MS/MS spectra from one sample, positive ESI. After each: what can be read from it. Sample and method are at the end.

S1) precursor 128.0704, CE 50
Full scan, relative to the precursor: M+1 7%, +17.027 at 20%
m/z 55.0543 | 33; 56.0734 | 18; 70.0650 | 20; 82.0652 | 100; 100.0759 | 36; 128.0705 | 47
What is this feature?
Composition C6H10NO2+; not identified further. Estimated probability 1.00. It comes off at 10.2 min.
Peaks: m/z 128.0705 C6H10NO2+ (precursor); m/z 100.0759 C5H10NO+ loss of CO; m/z 82.0652 C5H8N+ loss of CH2O2; m/z 70.0650 C4H8N+ loss of C2H2O2; m/z 55.0543 C4H7+ loss of C2H3NO2

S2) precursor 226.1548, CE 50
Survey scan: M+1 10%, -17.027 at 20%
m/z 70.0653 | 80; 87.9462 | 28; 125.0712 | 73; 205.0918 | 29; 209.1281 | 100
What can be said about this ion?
Composition C11H20N3O2+; not identified further. Estimated probability 0.93. It comes off at 10.2 min.
Peaks: m/z 209.1281 C11H17N2O2+ loss of NH3; m/z 125.0712 C6H9N2O+; m/z 70.0653 C4H8N+

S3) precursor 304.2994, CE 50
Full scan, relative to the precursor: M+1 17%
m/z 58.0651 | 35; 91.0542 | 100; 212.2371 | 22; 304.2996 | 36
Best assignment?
Benzododecinium, CCCCCCCCCCCC[N+](C)(C)Cc1ccccc1 or a close isomer (C21H38N, [M]+). Likely class: Benzene and substituted derivatives. Estimated probability 0.97. It comes off at 10.2 min.
Peaks: m/z 304.2996 C21H38N+ (precursor); m/z 212.2371 C14H30N+ loss of C7H8; m/z 91.0542 C7H7+; m/z 58.0651 C3H8N+
Possible structures for C21H38N [M]+ (probability): 97% Benzododecinium, CCCCCCCCCCCC[N+](C)(C)Cc1ccccc1; 3% something else

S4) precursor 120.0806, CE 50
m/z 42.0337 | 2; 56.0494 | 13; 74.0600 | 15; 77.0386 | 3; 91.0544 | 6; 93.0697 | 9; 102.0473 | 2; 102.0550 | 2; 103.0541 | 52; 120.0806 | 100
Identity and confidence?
Composition C8H10N+; not identified further. Possibly formed in the source. Estimated probability 1.00. It comes off at 10.2 min.
Peaks: m/z 120.0806 C8H10N+ (precursor); m/z 103.0541 C8H7+ loss of NH3; m/z 93.0697 C7H9+ loss of HCN; m/z 91.0544 C7H7+ loss of CH3N; m/z 77.0386 C6H5+ loss of C2H5N; m/z 56.0494 C3H6N+ loss of C5H4

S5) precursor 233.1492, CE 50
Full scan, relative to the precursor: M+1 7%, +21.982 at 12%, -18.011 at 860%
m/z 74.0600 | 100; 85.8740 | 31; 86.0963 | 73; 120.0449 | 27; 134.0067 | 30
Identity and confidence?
Composition C10H21N2O4+; not identified further. Likely class: Carboxylic acids and derivatives. Estimated probability 0.92. It comes off at 10.3 min.
Peaks: m/z 120.0449 C7H6NO+; m/z 86.0963 C5H12N+; m/z 74.0600 C3H8NO+

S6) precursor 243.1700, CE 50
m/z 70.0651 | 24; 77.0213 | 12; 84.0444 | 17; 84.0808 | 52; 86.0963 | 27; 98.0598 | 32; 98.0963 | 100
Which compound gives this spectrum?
Composition C12H23N2O3+; not identified further. Estimated probability 0.96. It comes off at 10.3 min.
Peaks: m/z 98.0963 C6H12N+; m/z 98.0598 C5H8NO+; m/z 86.0963 C5H12N+; m/z 84.0808 C5H10N+; m/z 84.0444 C4H6NO+; m/z 70.0651 C4H8N+

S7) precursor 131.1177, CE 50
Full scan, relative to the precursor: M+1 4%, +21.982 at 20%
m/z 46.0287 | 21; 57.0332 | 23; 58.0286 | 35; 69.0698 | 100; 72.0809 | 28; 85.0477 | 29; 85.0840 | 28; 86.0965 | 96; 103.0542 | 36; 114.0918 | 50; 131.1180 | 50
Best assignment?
C6H15N2O+; most likely C6H14N2O as [M+H]+. No structure assigned. Likely class: Carboxylic acids and derivatives. Estimated probability 0.97. It comes off at 10.3 min.
Peaks: m/z 131.1180 C6H15N2O+ (precursor); m/z 114.0918 C6H12NO+ loss of NH3; m/z 86.0965 C5H12N+ loss of CH3NO; m/z 72.0809 C4H10N+ loss of C2H5NO; m/z 69.0698 C5H9+ loss of CH6N2O; m/z 58.0286 C2H4NO+ loss of C4H11N; m/z 57.0332 C3H5O+ loss of C3H10N2; m/z 46.0287 CH4NO+ loss of C5H11N
Possible structures for C6H14N2O [M+H]+ (probability): 45% N-(5-aminopentyl)formamide, NCCCCCNC=O; 55% something else

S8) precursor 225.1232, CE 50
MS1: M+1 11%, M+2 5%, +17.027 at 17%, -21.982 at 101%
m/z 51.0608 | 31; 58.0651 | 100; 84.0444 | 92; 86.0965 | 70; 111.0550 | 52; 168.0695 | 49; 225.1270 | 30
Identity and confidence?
Composition C11H17N2O3+; not identified further. Estimated probability 0.99. It comes off at 10.3 min.
Peaks: m/z 111.0550 C5H7N2O+; m/z 86.0965 C5H12N+; m/z 84.0444 C4H6NO+; m/z 58.0651 C3H8N+

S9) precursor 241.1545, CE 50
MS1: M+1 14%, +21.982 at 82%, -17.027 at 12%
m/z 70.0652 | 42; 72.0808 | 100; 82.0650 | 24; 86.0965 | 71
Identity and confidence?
Composition C12H21N2O3+; not identified further. Likely class: Carboxylic acids and derivatives. Estimated probability 1.00. It comes off at 10.3 min.
Peaks: m/z 86.0965 C5H12N+; m/z 82.0650 C5H8N+; m/z 72.0808 C4H10N+; m/z 70.0652 C4H8N+

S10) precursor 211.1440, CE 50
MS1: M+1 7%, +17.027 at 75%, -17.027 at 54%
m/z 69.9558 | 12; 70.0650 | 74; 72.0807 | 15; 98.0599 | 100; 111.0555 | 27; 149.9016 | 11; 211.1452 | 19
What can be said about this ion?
Composition C11H19N2O2+; not identified further. Likely class: Carboxylic acids and derivatives. Estimated probability 1.00. It comes off at 10.3 min.
Peaks: m/z 211.1452 C11H19N2O2+ (precursor); m/z 111.0555 C5H7N2O+; m/z 98.0599 C5H8NO+; m/z 72.0807 C4H10N+; m/z 70.0650 C4H8N+

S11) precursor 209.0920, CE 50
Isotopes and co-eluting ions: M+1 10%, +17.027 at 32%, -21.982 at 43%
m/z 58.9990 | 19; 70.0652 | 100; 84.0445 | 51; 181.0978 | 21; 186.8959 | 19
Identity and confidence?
Composition C10H13N2O3+; not identified further. Estimated probability 0.97. It comes off at 10.3 min.
Peaks: m/z 181.0978 C9H13N2O2+ loss of CO; m/z 84.0445 C4H6NO+; m/z 70.0652 C4H8N+

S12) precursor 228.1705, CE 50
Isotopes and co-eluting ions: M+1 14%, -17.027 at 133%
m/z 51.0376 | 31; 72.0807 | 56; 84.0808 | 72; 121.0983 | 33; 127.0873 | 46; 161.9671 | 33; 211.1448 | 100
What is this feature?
Composition C11H22N3O2+; not identified further. Estimated probability 0.97. It comes off at 10.3 min.
Peaks: m/z 211.1448 C11H19N2O2+ loss of NH3; m/z 127.0873 C6H11N2O+; m/z 84.0808 C5H10N+; m/z 72.0807 C4H10N+

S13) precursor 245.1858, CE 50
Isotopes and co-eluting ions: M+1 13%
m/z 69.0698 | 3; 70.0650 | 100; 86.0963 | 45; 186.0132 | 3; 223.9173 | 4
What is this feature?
C12H25N2O3+; most likely C12H24N2O3 as [M+H]+. No structure assigned. Likely class: Carboxylic acids and derivatives. Estimated probability 0.94. It comes off at 10.3 min.
Peaks: m/z 86.0963 C5H12N+; m/z 70.0650 C4H8N+

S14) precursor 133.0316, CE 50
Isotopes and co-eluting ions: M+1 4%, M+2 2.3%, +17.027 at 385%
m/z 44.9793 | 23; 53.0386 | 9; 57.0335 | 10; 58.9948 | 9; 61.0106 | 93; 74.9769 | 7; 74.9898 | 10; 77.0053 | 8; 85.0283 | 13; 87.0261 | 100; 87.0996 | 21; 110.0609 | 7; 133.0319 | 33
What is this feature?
Composition C5H9O2S+; not identified further. Estimated probability 1.00. It comes off at 10.3 min.
Peaks: m/z 133.0319 C5H9O2S+ (precursor); m/z 87.0261 C4H7S+ loss of CH2O2; m/z 85.0283 C4H5O2+ loss of CH4S; m/z 77.0053 C2H5OS+ loss of C3H4O; m/z 74.9898 C2H3OS+ loss of C3H6O; m/z 61.0106 C2H5S+ loss of C3H4O2; m/z 58.9948 C2H3S+ loss of C3H6O2; m/z 57.0335 C3H5O+ loss of C2H4OS; m/z 53.0386 C4H5+ loss of CH4O2S; m/z 44.9793 CHS+ loss of C4H8O2

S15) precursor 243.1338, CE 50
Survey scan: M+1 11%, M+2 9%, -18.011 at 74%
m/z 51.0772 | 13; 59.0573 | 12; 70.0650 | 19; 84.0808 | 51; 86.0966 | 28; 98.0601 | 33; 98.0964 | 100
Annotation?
Composition C11H19N2O4+; not identified further. Estimated probability 0.99. It comes off at 10.3 min.
Peaks: m/z 98.0964 C6H12N+; m/z 98.0601 C5H8NO+; m/z 86.0966 C5H12N+; m/z 84.0808 C5H10N+; m/z 70.0650 C4H8N+

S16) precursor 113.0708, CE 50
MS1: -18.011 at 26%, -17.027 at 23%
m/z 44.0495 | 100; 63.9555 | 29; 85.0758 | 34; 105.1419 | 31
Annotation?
Composition C5H9N2O+; not identified further. Estimated probability 0.95. It comes off at 10.3 min.
Peaks: m/z 85.0758 C4H9N2+ loss of CO; m/z 44.0495 C2H6N+ loss of C3H3NO

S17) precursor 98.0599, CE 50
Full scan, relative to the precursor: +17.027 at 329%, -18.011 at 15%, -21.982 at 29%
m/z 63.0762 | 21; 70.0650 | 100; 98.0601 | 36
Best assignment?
Composition C5H8NO+; not identified further. This ion alone may not settle the call. Estimated probability 0.94. It comes off at 10.3 min.
Peaks: m/z 98.0601 C5H8NO+ (precursor); m/z 70.0650 C4H8N+ loss of CO

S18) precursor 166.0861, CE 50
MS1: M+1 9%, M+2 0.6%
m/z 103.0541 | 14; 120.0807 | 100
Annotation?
Putatively Phenylalanine (C9H11NO2, [M+H]+): NC(Cc1ccccc1)C(=O)O. Class: Organic acids and derivatives / Carboxylic acids and derivatives. It comes off at 10.3 min.
Peaks: m/z 120.0807 C8H10N+ loss of CH2O2; m/z 103.0541 C8H7+ loss of CH5NO2

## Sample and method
Sample origin: Escherichia coli
Acquired on: Thermo Orbitrap Exploris 240
Time: 4 h
Strain: clinical isolate
Dose: 4x MIC
Material: culture supernatant
Title: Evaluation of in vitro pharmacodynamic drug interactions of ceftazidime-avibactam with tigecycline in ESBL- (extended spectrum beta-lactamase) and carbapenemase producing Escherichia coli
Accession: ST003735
